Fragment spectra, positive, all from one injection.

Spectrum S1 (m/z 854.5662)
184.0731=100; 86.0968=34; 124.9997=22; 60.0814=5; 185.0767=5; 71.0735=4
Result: Composition C48H82NNaO8P+; not identified further. Likely class: Glycerophospholipids. Another ion of the same compound would help confirm this. Estimated probability 0.91. It comes off at 3.9 min.
Annotated peaks: 60.0814 = C3H10N+; 86.0968 = C5H12N+

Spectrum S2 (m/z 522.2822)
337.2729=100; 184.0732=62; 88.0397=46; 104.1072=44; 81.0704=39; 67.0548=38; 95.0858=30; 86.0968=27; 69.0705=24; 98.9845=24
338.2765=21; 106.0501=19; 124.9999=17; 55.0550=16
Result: Likely formula C24H44NO9P ([M+H]+, ion C24H45NO9P+). Likely class: Glycerophospholipids. Estimated probability 0.98. It comes off at 3.4 min.
Annotated peaks: 55.0550 = C4H7+; 67.0548 = C5H7+; 69.0705 = C5H9+; 81.0704 = C6H9+; 86.0968 = C5H12N+; 88.0397 = C3H6NO2+; 95.0858 = C7H11+; 98.9845 = H4O4P+; 104.1072 = C5H14NO+; 106.0501 = C3H8NO3+; 124.9999 = C2H6O4P+; 184.0732 = C5H15NO4P+; 337.2729 = C21H37O3+

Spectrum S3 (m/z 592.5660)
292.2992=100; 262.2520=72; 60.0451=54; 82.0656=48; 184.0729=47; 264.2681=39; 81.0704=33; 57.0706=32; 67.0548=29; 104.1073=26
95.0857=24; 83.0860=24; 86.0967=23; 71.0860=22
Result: Level 3: Cer 38:2;O2 | C38H73NO3 | [M+H]+. It comes off at 4.5 min.
Annotated peaks: 57.0706 = C4H9+; 60.0451 = C2H6NO+; 67.0548 = C5H7+; 71.0860 = C5H11+; 81.0704 = C6H9+; 82.0656 = C5H8N+; 83.0860 = C6H11+; 95.0857 = C7H11+; 264.2681 = C18H34N+; 292.2992 = C20H38N+

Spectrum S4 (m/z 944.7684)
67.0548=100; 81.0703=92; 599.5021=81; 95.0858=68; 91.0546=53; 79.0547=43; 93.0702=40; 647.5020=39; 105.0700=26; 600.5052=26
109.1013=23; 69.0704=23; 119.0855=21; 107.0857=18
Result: [M+NH4]+ of TG 58:10, C61H98O6 (rule-based lipid annotation). Only the total of carbons and double bonds is known. It comes off at 4.8 min.
Annotated peaks: 67.0548 = C5H7+; 69.0704 = C5H9+; 79.0547 = C6H7+; 81.0703 = C6H9+; 91.0546 = C7H7+; 93.0702 = C7H9+; 95.0858 = C7H11+; 105.0700 = C8H9+; 107.0857 = C8H11+; 109.1013 = C8H13+; 119.0855 = C9H11+; 599.5021 = C39H67O4+; 647.5020 = C43H67O4+

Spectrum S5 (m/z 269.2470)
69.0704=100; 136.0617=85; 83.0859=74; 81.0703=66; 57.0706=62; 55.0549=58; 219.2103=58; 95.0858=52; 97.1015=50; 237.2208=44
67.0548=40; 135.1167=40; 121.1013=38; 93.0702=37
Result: Composition C17H33O2+; not identified further. Likely class: Fatty Acyls. Estimated probability 1.00. It comes off at 3.2 min.
Candidates for C17H34O3 [M+H-H2O]+, with the chance of each: methyl 7-hydroxyhexadecanoate, CCCCCCCCCC(O)CCCCCC(=O)OC, p=7%; methyl 10-hydroxyhexadecanoate, CCCCCCC(O)CCCCCCCCC(=O)OC, p=7%; methyl 8-hydroxyhexadecanoate, CCCCCCCCC(O)CCCCCCC(=O)OC, p=6%; methyl 6-hydroxyhexadecanoate, CCCCCCCCCCC(O)CCCCC(=O)OC, p=5%; methyl 9-hydroxyhexadecanoate, CCCCCCCC(O)CCCCCCCC(=O)OC, p=3%; not listed, p=72%
Annotated peaks: 55.0549 = C4H7+; 57.0706 = C4H9+; 67.0548 = C5H7+; 69.0704 = C5H9+; 81.0703 = C6H9+; 83.0859 = C6H11+; 93.0702 = C7H9+; 95.0858 = C7H11+; 97.1015 = C7H13+; 121.1013 = C9H13+; 135.1167 = C10H15+; 219.2103 = C16H27+ loss of CH6O2; 237.2208 = C16H29O+ loss of CH4O

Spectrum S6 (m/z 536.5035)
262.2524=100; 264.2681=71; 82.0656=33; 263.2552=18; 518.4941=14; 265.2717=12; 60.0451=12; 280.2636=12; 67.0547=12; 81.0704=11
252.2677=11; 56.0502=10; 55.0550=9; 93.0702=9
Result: Lipid: Cer 34:2;O2 (C34H65NO3, [M+H]+). Only the total of carbons and double bonds is known. It comes off at 4.0 min.
Annotated peaks: 55.0550 = C4H7+; 56.0502 = C3H6N+; 60.0451 = C2H6NO+; 67.0547 = C5H7+; 81.0704 = C6H9+; 82.0656 = C5H8N+; 93.0702 = C7H9+; 262.2524 = C18H32N+; 264.2681 = C18H34N+; 280.2636 = C18H34NO+; 518.4941 = C34H64NO2+ loss of H2O

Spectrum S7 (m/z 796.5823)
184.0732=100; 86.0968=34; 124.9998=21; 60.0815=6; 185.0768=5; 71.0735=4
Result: Ion formula probably C45H83NO8P+. It comes off at 3.3 min.
Annotated peaks: 60.0815 = C3H10N+; 86.0968 = C5H12N+; 124.9998 = C2H6O4P+; 184.0732 = C5H15NO4P+

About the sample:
Organism: Mus musculus
MS platform: Q Exactive Plus
Preparation in this study: Tissue homogenised in water, extracted with 50% methanol then 3:1 dichloromethane:methanol, pooled; Kinetex C8 UHPLC, Q Exactive Plus, positive mode data-dependent MS/MS.
Run details: strain: C3H/HeJ; time: 17 days after infection; treatment: infected, vehicle (water); material: oesophagus; health: acute Chagas disease; method: C8 column, positive mode, Q Exactive Plus
Dataset: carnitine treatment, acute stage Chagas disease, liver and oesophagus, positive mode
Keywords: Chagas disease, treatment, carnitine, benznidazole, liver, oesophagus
